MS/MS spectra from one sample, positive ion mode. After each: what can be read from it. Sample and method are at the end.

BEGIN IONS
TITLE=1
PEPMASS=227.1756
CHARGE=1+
227.176 50 C12H23N2O2+ (precursor)
209.168 27
191.143 15
163.149 9
149.133 9 C11H17+ (CH6N2O2 lost)
123.081 12 C8H11O+ (C4H12N2O lost)
107.086 8 C8H11+ (C4H12N2O2 lost)
100.112 100 C6H14N+ (C6H9NO2 lost)
90.977 12
85.065 7 C5H9O+ (C7H14N2O lost)
END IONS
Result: Ion formula probably C12H23N2O2+. Confidence 0.90. tR 7.9 min.

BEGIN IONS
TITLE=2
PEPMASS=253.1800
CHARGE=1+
235.169 59 C15H23O2+ (H2O lost)
235.133 56
217.159 64 C15H21O+ (2 H2O lost)
199.148 60 C15H19+ (3 H2O lost)
175.112 46 C12H15O+ (C3H10O2 lost)
173.133 80 C13H17+ (C2H8O3 lost)
159.117 100 C12H15+ (C3H10O3 lost)
157.101 50 C12H13+ (C3H12O3 lost)
147.117 42 C11H15+ (C4H10O3 lost)
133.101 51 C10H13+ (C5H12O3 lost)
END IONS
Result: C15H25O3+; most likely C15H24O3 as [M+H]+. No structure assigned. Confidence 0.83. tR 7.8 min.

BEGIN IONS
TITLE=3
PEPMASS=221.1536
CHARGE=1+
221.154 100 C14H21O2+ (precursor)
203.143 39 C14H19O+ (H2O lost)
185.132 11 C14H17+ (2 H2O lost)
179.143 15 C12H19O+ (C2H2O lost)
175.148 9 C13H19+ (CH2O2 lost)
161.133 27 C12H17+ (C2H4O2 lost)
159.117 12 C12H15+ (C2H6O2 lost)
133.101 12 C10H13+ (C4H8O2 lost)
119.086 10 C9H11+ (C5H10O2 lost)
105.070 11 C8H9+ (C6H12O2 lost)
END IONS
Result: Ion formula C14H21O2+; adduct and structure open. Confidence 0.99. tR 8.1 min.

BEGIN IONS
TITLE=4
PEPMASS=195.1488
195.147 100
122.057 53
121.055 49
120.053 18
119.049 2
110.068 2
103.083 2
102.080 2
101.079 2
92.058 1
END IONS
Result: Unknown. tR 8.0 min.

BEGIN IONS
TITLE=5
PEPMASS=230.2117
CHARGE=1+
230.212 54 C13H28NO2+ (precursor)
213.149 16
195.138 28
174.149 38 C9H20NO2+ (C4H8 lost)
174.113 39
142.123 16
130.123 96
112.112 17
104.107 15
86.097 100
END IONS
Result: Ion formula C13H28NO2+; adduct and structure open. Confidence 0.96. tR 7.7 min.

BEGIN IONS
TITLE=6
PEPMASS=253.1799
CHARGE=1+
235.169 28 C15H23O2+ (H2O lost)
217.159 43 C15H21O+ (2 H2O lost)
199.148 52 C15H19+ (3 H2O lost)
173.133 81 C13H17+ (C2H8O3 lost)
159.117 100 C12H15+ (C3H10O3 lost)
157.101 40 C12H13+ (C3H12O3 lost)
149.060 26
147.117 28 C11H15+ (C4H10O3 lost)
133.101 31 C10H13+ (C5H12O3 lost)
119.086 35 C9H11+ (C6H14O3 lost)
END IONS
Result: Ion formula C15H25O3+; adduct and structure open. Confidence 1.00. tR 8.1 min.

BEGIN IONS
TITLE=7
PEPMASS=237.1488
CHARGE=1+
237.149 12 C14H21O3+ (precursor)
219.138 3
192.138 17
177.128 2
163.076 69 C10H11O2+ (C4H10O lost)
119.049 6 C8H7O+ (C6H14O2 lost)
115.075 6 C6H11O2+ (C8H10O lost)
105.034 100 C7H5O+ (C7H16O2 lost)
97.065 4
95.049 3
END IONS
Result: Ion formula C14H21O3+; adduct and structure open. Confidence 1.00. tR 7.9 min.

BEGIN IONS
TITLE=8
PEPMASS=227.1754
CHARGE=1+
227.175 41 C12H23N2O2+ (precursor)
209.166 22 C12H21N2O+ (H2O lost)
209.152 13
191.143 23
173.133 12
149.133 13 C11H17+ (CH6N2O2 lost)
125.096 75 C8H13O+ (C4H10N2O lost)
111.080 12 C7H11O+ (C5H12N2O lost)
107.086 18 C8H11+ (C4H12N2O2 lost)
100.112 100 C6H14N+ (C6H9NO2 lost)
END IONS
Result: Ion formula C12H23N2O2+; adduct and structure open. Confidence 0.91. tR 7.7 min.

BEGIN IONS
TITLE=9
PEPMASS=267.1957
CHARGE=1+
267.196 100 C16H27O3+ (precursor)
249.185 62 C16H25O2+ (H2O lost)
249.149 36
231.175 36 C16H23O+ (2 H2O lost)
231.139 23
213.164 64 C16H21+ (3 H2O lost)
207.138 17 C13H19O2+ (C3H8O lost)
171.117 18 C13H15+ (C3H12O3 lost)
147.117 19 C11H15+ (C5H12O3 lost)
133.101 20 C10H13+ (C6H14O3 lost)
END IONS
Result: C16H27O3+; most likely C16H26O3 as [M+H]+. No structure assigned. Confidence 0.91. tR 7.8 min.

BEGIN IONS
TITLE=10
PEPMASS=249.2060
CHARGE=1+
249.206 8 C13H29O4+ (precursor)
173.154 83 C10H21O2+ (C3H8O2 lost)
173.096 2
145.101 2
135.102 2
117.091 80 C6H13O2+ (C7H16O2 lost)
115.112 100 C7H15O+ (C6H14O3 lost)
101.096 4 C6H13O+ (C7H16O3 lost)
99.081 3
97.101 17 C7H13+ (C6H16O4 lost)
END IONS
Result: C13H29O4+; most likely C13H28O4 as [M+H]+. No structure assigned. Confidence 0.99. tR 8.2 min.

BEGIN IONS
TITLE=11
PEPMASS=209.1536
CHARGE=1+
209.154 100 C13H21O2+ (precursor)
191.143 79 C13H19O+ (H2O lost)
173.133 99 C13H17+ (2 H2O lost)
151.112 65 C10H15O+ (C3H6O lost)
149.133 34 C11H17+ (C2H4O2 lost)
147.117 38 C11H15+ (C2H6O2 lost)
133.101 95 C10H13+ (C3H8O2 lost)
131.086 61 C10H11+ (C3H10O2 lost)
107.086 39 C8H11+ (C5H10O2 lost)
99.044 92 C5H7O2+ (C8H14 lost)
END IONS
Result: Ion formula C13H21O2+; adduct and structure open. Confidence 1.00. tR 8.2 min.

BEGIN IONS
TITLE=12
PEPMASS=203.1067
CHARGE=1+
203.107 100 C13H15O2+ (precursor)
185.096 51 C13H13O+ (H2O lost)
175.112 2 C12H15O+ (CO lost)
161.096 8 C11H13O+ (C2H2O lost)
157.101 2 C12H13+ (CH2O2 lost)
143.086 2 C11H11+ (C2H4O2 lost)
97.101 6
91.021 3
83.086 5 C6H11+ (C7H4O2 lost)
77.006 6
END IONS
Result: Ion formula C13H15O2+; adduct and structure open. Confidence 1.00. tR 7.8 min.

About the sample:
Source given for the study: environmental samples
Instrument: Q Exactive
Sample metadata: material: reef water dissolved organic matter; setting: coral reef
Data set: Moorea2021 Diel PearlJam Recharge
